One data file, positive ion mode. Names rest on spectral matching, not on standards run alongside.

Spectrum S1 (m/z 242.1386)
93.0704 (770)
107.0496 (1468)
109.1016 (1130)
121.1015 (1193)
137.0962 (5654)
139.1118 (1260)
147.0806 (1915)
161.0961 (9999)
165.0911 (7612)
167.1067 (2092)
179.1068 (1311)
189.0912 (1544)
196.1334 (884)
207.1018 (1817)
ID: Best ion formula, uncertain: C12H20NO4+. Eluted at 653 s.
Peak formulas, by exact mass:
93.0704 C7H9+
107.0496 C7H7O+
109.1016 C8H13+
121.1015 C9H13+
137.0962 C9H13O+
139.1118 C9H15O+
147.0806 C10H11O+ (C2H9NO3 lost)
161.0961 C11H13O+ (CH7NO3 lost)
165.0911 C10H13O2+ (C2H7NO2 lost)
167.1067 C10H15O2+ (C2H5NO2 lost)
179.1068 C11H15O2+ (CH5NO2 lost)
189.0912 C12H13O2+ (2 H2O + NH3 lost)
196.1334 C11H18NO2+ (CH2O2 lost)
207.1018 C12H15O3+ (H2O + NH3 lost)

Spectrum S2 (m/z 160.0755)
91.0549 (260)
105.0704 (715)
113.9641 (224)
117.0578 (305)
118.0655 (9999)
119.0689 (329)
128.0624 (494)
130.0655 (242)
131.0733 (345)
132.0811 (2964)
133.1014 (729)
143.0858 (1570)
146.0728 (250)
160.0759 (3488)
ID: The ion is C10H10NO+. May be an in-source fragment. Eluted at 653 s.
Peak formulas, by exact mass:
105.0704 C8H9+ (C2HNO lost)
118.0655 C8H8N+ (C2H2O lost)
132.0811 C9H10N+ (CO lost)
160.0759 C10H10NO+ (precursor)

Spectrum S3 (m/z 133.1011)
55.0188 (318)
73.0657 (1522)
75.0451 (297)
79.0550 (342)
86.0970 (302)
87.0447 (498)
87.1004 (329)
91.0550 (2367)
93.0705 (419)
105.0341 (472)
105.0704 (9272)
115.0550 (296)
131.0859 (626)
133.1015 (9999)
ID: The ion is C10H13+. Eluted at 654 s.
Peak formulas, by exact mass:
91.0550 C7H7+ (C3H6 lost)
93.0705 C7H9+ (C3H4 lost)
105.0704 C8H9+ (C2H4 lost)
133.1015 C10H13+ (precursor)

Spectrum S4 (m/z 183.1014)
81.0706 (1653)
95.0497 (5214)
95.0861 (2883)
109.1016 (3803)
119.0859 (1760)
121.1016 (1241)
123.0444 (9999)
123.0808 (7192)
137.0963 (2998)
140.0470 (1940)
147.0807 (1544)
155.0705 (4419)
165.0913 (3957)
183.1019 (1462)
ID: C10H15O3+; most likely C10H14O3 as [M+H]+. No structure assigned. Eluted at 654 s.
Peak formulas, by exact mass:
81.0706 C6H9+
95.0497 C6H7O+ (C4H8O2 lost)
95.0861 C7H11+ (C3H4O3 lost)
109.1016 C8H13+ (C2H2O3 lost)
119.0859 C9H11+ (CH2O2 + H2O lost)
121.1016 C9H13+ (CH2O3 lost)
123.0444 C7H7O2+ (C3H8O lost)
123.0808 C8H11O+ (C2H4O2 lost)
137.0963 C9H13O+ (CH2O2 lost)
140.0470 C7H8O3+•
147.0807 C10H11O+ (2 H2O lost)
155.0705 C8H11O3+ (C2H4 lost)
165.0913 C10H13O2+ (H2O lost)
183.1019 C10H15O3+ (precursor)
Candidates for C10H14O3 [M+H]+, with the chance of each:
Ramulosin, CC1CC2CCCC(O)=C2C(=O)O1, p=0.08
Xylariolide F, Cc1oc(=O)ccc1CCC(C)O, p=0.05
something else, p=0.87

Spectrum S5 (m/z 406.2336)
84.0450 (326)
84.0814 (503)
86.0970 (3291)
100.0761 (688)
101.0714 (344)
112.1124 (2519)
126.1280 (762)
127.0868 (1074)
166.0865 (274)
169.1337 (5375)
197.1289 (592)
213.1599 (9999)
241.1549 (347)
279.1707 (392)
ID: C21H32N3O5+; most likely C21H31N3O5 as [M+H]+. No structure assigned. Eluted at 654 s.
Peak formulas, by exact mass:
84.0814 C5H10N+
86.0970 C5H12N+
100.0761 C5H10NO+
112.1124 C7H14N+
126.1280 C8H16N+
127.0868 C6H11N2O+
169.1337 C9H17N2O+
197.1289 C10H17N2O2+
213.1599 C11H21N2O2+

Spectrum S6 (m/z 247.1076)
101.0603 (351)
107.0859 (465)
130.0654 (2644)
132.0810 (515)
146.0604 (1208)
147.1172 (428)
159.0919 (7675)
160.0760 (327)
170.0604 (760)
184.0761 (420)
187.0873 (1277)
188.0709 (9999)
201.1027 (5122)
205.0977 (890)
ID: Level 2: N-Acetyltryptophan | C13H14N2O3 | [M+H]+ | CC(=O)NC(Cc1c[nH]c2ccccc12)C(=O)O. Eluted at 655 s.
Peak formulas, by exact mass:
130.0654 C9H8N+ indolylmethyl (quinolinium)
132.0810 C9H10N+ (piece *Cc1c[nH]c2ccccc12)
146.0604 C9H8NO+
159.0919 C10H11N2+ tryptophan immonium
160.0760 C10H10NO+ (C3H5NO2 lost)
170.0604 C11H8NO+ (C2H7NO2 lost)
184.0761 C12H10NO+ (CH5NO2 lost)
187.0873 C11H11N2O+ (C2H4O2 lost)
188.0709 C11H10NO2+ (piece *C(Cc1c[nH]c2ccccc12)C(=O)O)
201.1027 C12H13N2O+ (CH2O2 lost)
205.0977 C11H13N2O2+ (C2H2O lost)

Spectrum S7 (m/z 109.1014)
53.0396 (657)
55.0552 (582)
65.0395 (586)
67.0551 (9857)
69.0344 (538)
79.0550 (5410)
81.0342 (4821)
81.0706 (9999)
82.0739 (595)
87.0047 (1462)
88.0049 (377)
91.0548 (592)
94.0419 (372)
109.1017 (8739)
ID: The ion is C8H13+. Eluted at 656 s.
Peak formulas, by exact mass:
53.0396 C4H5+ (C4H8 lost)
55.0552 C4H7+ (C4H6 lost)
65.0395 C5H5+ (C3H8 lost)
67.0551 C5H7+ (C3H6 lost)
79.0550 C6H7+ (C2H6 lost)
81.0706 C6H9+ (C2H4 lost)
109.1017 C8H13+ (precursor)

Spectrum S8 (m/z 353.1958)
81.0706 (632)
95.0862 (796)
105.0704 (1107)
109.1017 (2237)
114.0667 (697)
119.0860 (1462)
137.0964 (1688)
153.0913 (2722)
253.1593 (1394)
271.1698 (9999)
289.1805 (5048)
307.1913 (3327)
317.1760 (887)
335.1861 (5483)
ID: The ion is C19H29O6+. Eluted at 656 s.
Peak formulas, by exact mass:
81.0706 C6H9+
95.0862 C7H11+
105.0704 C8H9+
109.1017 C8H13+
119.0860 C9H11+
137.0964 C9H13O+
153.0913 C9H13O2+
253.1593 C18H21O+
271.1698 C18H23O2+ (CH6O4 lost)
289.1805 C18H25O3+ (CH2O2 + H2O lost)
307.1913 C18H27O4+ (CH2O2 lost)
317.1760 C19H25O4+ (2 H2O lost)
335.1861 C19H27O5+ (H2O lost)

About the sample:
Organism or sample type: Mus musculus
MS platform: Q-Exactive
Study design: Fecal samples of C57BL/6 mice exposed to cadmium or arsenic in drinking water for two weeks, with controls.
Material: feces
Time: 2 weeks exposure
Strain: C57BL/6
Medium: drinking water
Method: nanoLC Q-Exactive positive DDA
Data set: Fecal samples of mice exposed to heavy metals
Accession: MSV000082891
